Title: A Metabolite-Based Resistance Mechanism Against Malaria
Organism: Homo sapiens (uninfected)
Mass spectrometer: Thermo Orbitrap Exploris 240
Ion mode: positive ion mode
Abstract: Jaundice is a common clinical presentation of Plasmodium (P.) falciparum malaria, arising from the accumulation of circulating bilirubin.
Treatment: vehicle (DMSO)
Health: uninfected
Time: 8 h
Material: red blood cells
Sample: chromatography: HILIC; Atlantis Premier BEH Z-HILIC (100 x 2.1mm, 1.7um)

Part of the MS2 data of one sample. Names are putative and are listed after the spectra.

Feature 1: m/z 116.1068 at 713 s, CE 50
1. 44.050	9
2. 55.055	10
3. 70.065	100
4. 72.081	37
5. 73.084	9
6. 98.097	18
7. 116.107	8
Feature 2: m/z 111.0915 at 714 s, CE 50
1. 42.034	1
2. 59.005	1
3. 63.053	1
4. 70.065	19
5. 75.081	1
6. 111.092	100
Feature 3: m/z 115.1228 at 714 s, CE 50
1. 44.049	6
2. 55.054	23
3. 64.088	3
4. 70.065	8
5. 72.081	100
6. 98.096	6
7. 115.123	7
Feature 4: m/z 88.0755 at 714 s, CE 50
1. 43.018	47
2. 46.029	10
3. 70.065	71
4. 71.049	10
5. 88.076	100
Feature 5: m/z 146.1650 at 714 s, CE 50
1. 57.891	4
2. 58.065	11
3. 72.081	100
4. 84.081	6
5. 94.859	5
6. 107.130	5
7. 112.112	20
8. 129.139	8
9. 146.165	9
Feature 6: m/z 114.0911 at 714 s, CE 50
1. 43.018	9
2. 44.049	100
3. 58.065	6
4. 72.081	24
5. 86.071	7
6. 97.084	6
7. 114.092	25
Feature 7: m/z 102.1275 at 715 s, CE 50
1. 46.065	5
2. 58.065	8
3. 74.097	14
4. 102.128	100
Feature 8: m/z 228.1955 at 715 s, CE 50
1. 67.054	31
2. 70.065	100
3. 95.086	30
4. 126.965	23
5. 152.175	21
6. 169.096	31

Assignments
1 (116.1068): The ion is C6H14NO+. Confidence 1.00.
2 (111.0915): The ion is C6H11N2+. Confidence 0.99.
3 (115.1228): Ion C6H15N2+, likely [M+H]+ of C6H14N2; structure open. Confidence 0.74.
Ranked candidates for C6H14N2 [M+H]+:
2,4,5-trimethylimidazolidine, CC1NC(C)C(C)N1, p=5%
2-methyl-1,3-diazepane, CC1NCCCCN1, p=4%
N'-ethenylbutane-1,4-diamine, C=CNCCCCN, p=4%
2-(aziridin-1-yl)-2-methylpropan-1-amine, CC(C)(CN)N1CC1, p=3%
other, p=84%
4 (88.0755): Ion C4H10NO+, likely [M+H]+ of C4H9NO; structure open. Confidence 0.95.
Ranked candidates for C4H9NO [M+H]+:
3-aminobutan-2-one, CC(=O)C(C)N, p=23%
4-iminobutan-2-ol, CC(O)CC=N, p=3%
other, p=74%
5 (146.1650): spermidine, C7H19N3, [M+H]+, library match (level 2). SMILES NCCCCNCCCN. Class: Organic nitrogen compounds / Organonitrogen compounds.
6 (114.0911): The ion is C6H12NO+. Confidence 0.97.
7 (102.1275): The ion is C6H16N+. May be an in-source fragment. Confidence 1.00.
8 (228.1955): The ion is C13H26NO2+. Confidence 0.99.
